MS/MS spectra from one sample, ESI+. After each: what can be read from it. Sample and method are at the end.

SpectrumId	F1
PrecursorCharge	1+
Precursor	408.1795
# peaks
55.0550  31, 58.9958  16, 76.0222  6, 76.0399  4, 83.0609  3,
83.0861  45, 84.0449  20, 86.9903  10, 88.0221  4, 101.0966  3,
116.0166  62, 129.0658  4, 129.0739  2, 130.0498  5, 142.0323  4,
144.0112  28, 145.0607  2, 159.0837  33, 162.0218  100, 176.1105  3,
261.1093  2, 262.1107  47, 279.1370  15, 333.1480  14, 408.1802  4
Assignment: Level 3: related to the [M+H]+ ion of S-hexyl-glutathione, CCCCCCSCC(NC(=O)CCC(N)C(=O)O)C(=O)NCC(=O)O, with +O (+15.9949 Da). So [M+H]+ of C16H29N3O7S. Treat the relationship as a lead only. Collision energy 27.5.

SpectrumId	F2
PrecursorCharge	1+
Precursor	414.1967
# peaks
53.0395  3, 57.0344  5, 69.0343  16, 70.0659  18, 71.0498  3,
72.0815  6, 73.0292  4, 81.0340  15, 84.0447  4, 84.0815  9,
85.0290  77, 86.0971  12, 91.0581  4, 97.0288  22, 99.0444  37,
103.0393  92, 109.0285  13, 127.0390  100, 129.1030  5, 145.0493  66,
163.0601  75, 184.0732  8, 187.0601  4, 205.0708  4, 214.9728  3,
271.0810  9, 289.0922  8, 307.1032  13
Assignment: C16H32NO11+; most likely C16H28O11 as [M+NH4]+. No structure assigned. Estimated probability 0.98. Collision energy 27.5.

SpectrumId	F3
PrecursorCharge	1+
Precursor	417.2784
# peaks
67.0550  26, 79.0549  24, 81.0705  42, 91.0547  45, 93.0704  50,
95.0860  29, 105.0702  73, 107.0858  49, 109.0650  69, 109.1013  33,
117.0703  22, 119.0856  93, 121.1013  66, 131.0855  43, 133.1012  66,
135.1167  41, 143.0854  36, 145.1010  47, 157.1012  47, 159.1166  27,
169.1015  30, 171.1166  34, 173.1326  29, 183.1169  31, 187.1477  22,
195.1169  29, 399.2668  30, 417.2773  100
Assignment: Best ion formula, uncertain: C29H37O2+. Estimated probability 0.77. Collision energy 27.5.

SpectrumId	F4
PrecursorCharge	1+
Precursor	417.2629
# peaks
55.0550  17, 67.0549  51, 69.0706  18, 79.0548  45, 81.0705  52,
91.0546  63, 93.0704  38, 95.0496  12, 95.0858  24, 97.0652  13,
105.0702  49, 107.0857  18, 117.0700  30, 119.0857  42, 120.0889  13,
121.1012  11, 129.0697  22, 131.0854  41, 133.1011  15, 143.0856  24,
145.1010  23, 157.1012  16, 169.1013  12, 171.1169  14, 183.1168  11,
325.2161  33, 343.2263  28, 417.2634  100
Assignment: The ion is C25H37O5+. Estimated probability 1.00. Collision energy 27.5.

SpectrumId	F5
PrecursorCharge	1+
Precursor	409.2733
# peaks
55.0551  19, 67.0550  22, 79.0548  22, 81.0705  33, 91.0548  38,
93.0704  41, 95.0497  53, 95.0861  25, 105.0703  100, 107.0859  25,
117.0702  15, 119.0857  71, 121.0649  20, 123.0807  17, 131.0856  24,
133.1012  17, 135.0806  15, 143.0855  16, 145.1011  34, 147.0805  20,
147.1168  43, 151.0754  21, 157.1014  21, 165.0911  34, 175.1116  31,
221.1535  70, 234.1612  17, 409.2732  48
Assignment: The ion is C27H37O3+. Class: Prenol lipids. Estimated probability 0.99. Collision energy 27.5.

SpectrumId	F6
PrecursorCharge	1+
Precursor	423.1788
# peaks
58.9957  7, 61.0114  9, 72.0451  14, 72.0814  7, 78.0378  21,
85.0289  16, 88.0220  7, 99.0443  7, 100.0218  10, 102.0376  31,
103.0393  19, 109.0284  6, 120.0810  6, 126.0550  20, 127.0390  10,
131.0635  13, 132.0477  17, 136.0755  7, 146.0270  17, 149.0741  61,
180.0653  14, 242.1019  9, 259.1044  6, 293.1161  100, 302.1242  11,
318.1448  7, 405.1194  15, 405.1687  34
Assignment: C17H31N2O8S+; most likely C17H30N2O8S as [M+H]+. No structure assigned. Estimated probability 0.94. Collision energy 27.5.
Possible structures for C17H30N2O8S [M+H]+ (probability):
  CC(C)(CO)C(O)C(=O)NCCC(=O)NCCSC(=O)CC(O)CCC(=O)O, p=0.11
  CC(O)(CC(=O)O)CC(=O)SCCNC(=O)CCNC(=O)C(O)C(C)(C)CO (in silico), p=0.05
  other, p=0.84

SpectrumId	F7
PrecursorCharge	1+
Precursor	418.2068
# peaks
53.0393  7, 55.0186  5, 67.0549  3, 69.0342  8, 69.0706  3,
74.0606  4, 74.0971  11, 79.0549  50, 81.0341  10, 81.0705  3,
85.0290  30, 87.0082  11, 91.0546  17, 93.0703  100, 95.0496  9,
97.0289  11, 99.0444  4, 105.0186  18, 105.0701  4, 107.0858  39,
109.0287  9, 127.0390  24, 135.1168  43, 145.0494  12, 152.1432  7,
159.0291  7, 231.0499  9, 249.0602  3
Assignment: C19H32NO9+; most likely C19H28O9 as [M+NH4]+. No structure assigned. Estimated probability 0.96. Collision energy 27.5.

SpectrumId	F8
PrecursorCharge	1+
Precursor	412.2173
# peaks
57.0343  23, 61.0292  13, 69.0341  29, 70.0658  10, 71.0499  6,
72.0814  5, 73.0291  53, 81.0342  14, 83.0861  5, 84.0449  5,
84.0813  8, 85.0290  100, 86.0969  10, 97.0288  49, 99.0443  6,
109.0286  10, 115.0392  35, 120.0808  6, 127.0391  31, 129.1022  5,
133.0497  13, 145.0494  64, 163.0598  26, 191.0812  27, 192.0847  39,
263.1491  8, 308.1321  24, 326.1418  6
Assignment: [M+NH4]+ of C17H30O10: 3-Hexenylvicianoside, CCC=CCCOC1OC(COC2OCC(O)C(O)C2O)C(O)C(O)C1O, or an isomer much like it. Class: Fatty Acyls. Estimated probability 0.91. Collision energy 27.5.
Possible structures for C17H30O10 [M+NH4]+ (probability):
  3-Hexenylvicianoside, CCC=CCCOC1OC(COC2OCC(O)C(O)C2O)C(O)C(O)C1O, p=0.20
  other, p=0.80

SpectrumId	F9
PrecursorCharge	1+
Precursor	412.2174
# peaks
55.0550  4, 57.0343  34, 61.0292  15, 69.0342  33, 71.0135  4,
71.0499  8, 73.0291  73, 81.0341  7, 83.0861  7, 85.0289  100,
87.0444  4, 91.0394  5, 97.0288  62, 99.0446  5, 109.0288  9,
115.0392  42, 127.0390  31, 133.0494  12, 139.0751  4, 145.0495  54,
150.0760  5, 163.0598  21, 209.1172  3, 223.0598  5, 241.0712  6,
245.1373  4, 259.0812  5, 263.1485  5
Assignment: [M+NH4]+ of C17H30O10: 3-Hexenylvicianoside, CCC=CCCOC1OC(COC2OCC(O)C(O)C2O)C(O)C(O)C1O, or an isomer much like it. Class: Fatty Acyls. Estimated probability 0.95. Collision energy 27.5.
Possible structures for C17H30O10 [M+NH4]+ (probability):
  3-Hexenylvicianoside, CCC=CCCOC1OC(COC2OCC(O)C(O)C2O)C(O)C(O)C1O, p=0.21
  other, p=0.79

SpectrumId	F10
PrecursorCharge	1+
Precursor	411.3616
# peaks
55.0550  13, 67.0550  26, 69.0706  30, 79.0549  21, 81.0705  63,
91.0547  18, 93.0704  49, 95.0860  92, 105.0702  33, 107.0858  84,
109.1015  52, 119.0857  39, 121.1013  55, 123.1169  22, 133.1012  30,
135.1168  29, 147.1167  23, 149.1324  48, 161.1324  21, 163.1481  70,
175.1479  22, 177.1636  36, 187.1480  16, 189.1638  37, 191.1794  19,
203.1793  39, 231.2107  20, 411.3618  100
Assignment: Level 3: related to the [M+H-H2O]+ ion of Katonic acid methyl ester, COC(=O)C1(C)CCC2(C)CCC3(C)C(=CCC4C5(C)CCC(O)C(C)(C)C5CCC43C)C2C1, with -C2H2O (-42.0106 Da). Ion formula C29H47O+. Collision energy 27.5.

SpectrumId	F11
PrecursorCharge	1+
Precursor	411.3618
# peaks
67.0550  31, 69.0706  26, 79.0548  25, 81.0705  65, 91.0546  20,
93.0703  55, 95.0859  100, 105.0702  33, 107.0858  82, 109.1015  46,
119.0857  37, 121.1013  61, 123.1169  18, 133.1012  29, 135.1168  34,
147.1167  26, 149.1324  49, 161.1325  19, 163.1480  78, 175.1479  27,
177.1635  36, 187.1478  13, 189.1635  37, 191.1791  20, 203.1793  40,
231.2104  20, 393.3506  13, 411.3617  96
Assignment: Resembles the [M+H-H2O]+ spectrum of Katonic acid methyl ester (COC(=O)C1(C)CCC2(C)CCC3(C)C(=CCC4C5(C)CCC(O)C(C)(C)C5CCC43C)C2C1, m/z 453.3727); the precursor differs by -C2H2O. Ion formula C29H47O+. Collision energy 27.5.

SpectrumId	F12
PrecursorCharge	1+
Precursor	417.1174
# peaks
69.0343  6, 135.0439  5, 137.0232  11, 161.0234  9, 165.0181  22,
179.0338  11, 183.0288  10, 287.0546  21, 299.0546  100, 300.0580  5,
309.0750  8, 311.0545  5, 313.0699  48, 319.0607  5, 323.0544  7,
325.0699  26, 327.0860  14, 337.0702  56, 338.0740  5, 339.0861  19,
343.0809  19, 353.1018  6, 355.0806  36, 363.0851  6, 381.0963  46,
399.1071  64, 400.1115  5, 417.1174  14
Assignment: C21H21O9+; most likely C21H20O9 as [M+H]+. No structure assigned. Class: Flavonoids. Estimated probability 0.97. Collision energy 27.5.
Possible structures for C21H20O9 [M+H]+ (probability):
  CC1OC(c2c(O)cc(O)c3c(=O)cc(-c4ccc(O)c(O)c4)oc23)CC(O)C1O, p=0.13
  CC1OC(c2c(O)cc3oc(-c4ccc(O)c(O)c4)cc(=O)c3c2O)CC(O)C1O, p=0.04
  other, p=0.83

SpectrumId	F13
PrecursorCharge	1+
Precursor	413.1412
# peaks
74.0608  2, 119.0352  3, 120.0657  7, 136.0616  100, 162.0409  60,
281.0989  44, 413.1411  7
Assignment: Level 2: N6-Threonylcarbamoyladenosine | C15H20N6O8 | [M+H]+ | CC(O)C(NC(=O)Nc1ncnc2c1ncn2C1OC(CO)C(O)C1O)C(=O)O. Compound class: Purine nucleosides. Collision energy 27.5.

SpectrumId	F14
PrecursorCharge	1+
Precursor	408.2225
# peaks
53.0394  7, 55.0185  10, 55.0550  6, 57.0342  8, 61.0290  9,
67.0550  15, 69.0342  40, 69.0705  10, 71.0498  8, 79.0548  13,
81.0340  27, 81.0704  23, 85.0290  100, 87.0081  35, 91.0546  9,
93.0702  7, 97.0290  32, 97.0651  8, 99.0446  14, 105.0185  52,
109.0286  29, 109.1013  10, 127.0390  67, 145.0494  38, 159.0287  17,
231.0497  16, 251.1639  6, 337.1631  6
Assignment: C18H34NO9+; most likely C18H30O9 as [M+NH4]+. No structure assigned. Estimated probability 0.97. Collision energy 27.5.

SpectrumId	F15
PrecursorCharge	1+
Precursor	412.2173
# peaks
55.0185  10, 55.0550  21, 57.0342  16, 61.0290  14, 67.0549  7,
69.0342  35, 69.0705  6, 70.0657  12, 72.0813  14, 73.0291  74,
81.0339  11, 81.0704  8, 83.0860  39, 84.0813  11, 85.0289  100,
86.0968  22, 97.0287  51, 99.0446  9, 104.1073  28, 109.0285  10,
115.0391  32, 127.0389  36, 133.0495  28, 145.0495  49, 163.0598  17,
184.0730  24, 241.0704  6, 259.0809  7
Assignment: The ion is C17H34NO10+. Class: Fatty Acyls. Estimated probability 1.00. Collision energy 27.5.

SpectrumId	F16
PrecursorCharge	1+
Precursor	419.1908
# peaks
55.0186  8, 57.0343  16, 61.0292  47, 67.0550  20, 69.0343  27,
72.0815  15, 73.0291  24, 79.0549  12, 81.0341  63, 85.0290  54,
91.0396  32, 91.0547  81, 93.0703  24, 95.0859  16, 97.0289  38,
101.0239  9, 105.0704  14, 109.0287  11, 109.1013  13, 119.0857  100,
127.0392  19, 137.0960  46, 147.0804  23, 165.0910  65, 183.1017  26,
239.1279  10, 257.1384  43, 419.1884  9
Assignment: The ion is C19H31O10+. Estimated probability 0.90. Collision energy 27.5.

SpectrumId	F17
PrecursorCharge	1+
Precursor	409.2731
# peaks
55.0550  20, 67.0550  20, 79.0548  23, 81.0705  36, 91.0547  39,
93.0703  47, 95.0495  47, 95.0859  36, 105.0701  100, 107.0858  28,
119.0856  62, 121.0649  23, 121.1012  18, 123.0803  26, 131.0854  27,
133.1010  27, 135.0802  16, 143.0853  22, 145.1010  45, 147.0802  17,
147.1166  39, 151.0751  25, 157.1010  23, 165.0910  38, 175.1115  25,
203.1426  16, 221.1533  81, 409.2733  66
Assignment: The ion is C27H37O3+. Class: Prenol lipids. Estimated probability 0.99. Collision energy 27.5.

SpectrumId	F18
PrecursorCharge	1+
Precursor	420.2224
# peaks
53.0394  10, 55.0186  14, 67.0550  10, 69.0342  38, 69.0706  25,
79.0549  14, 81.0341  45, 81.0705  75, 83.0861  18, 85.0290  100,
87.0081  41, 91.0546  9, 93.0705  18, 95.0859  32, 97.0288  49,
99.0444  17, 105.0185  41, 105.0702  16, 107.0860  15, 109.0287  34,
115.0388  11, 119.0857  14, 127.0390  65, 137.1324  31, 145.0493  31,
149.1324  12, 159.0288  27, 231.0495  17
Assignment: C19H34NO9+; most likely C19H30O9 as [M+NH4]+. No structure assigned. Estimated probability 0.96. Collision energy 27.5.
Possible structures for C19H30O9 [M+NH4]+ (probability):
  CC(C)=CCCC(C)=CCOC1OC(COC(=O)CC(=O)O)C(O)C(O)C1O, p=0.19
  C=CC(C)(CCC=C(C)C)OC1OC(COC(=O)CC(=O)O)C(O)C(O)C1O, p=0.16
  other, p=0.65

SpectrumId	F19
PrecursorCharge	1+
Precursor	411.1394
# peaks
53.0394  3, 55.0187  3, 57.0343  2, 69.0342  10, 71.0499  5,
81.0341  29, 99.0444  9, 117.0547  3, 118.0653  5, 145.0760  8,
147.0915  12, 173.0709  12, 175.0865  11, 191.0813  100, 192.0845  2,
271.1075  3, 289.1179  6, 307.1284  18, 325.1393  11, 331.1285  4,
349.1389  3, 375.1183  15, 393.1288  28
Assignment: C18H23N2O9+; most likely C18H22N2O9 as [M+H]+. No structure assigned. Class: Diazanaphthalenes. Estimated probability 0.97. Collision energy 27.5.
Possible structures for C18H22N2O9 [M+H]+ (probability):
  Cc1cc2[nH]c(=O)c(=O)n(CC(O)C(O)C(O)COC(=O)CC(=O)O)c2cc1C (in silico), p=0.19
  other, p=0.81

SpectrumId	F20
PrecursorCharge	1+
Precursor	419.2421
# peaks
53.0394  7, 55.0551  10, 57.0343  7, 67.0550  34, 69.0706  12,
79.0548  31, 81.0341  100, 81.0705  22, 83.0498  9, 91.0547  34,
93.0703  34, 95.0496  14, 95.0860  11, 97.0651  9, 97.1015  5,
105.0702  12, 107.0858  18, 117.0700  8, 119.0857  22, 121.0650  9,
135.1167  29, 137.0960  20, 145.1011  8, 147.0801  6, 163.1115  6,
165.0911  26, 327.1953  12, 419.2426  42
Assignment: The ion is C24H35O6+. Estimated probability 0.99. Collision energy 27.5.

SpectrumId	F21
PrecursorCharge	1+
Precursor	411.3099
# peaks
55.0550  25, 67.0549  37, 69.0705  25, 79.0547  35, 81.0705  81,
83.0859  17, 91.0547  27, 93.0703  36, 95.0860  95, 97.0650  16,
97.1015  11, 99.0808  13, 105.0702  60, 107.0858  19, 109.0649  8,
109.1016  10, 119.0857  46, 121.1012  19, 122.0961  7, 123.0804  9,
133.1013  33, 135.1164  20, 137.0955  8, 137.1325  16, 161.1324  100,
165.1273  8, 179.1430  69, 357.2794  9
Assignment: C24H43O5+; most likely C24H42O5 as [M+H]+. No structure assigned. Estimated probability 0.76. Collision energy 27.5.

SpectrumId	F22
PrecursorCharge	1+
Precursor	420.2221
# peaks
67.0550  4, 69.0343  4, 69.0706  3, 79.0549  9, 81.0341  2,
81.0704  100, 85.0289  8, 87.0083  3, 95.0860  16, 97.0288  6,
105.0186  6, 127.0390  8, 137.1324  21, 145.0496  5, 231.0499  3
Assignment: C19H34NO9+; most likely C19H30O9 as [M+NH4]+. No structure assigned. Estimated probability 0.98. Collision energy 27.5.
Possible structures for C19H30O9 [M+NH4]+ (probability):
  C=CC(C)(CCC=C(C)C)OC1OC(COC(=O)CC(=O)O)C(O)C(O)C1O, p=0.44
  CC(C)=CCCC(C)=CCOC1OC(COC(=O)CC(=O)O)C(O)C(O)C1O, p=0.33
  other, p=0.23

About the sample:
Source given for the study: Oenanthe javanica
Instrument: Q Exactive
Dataset: Reference metabolome of Oenanthe javanica, several tissues, redundant spectra removed
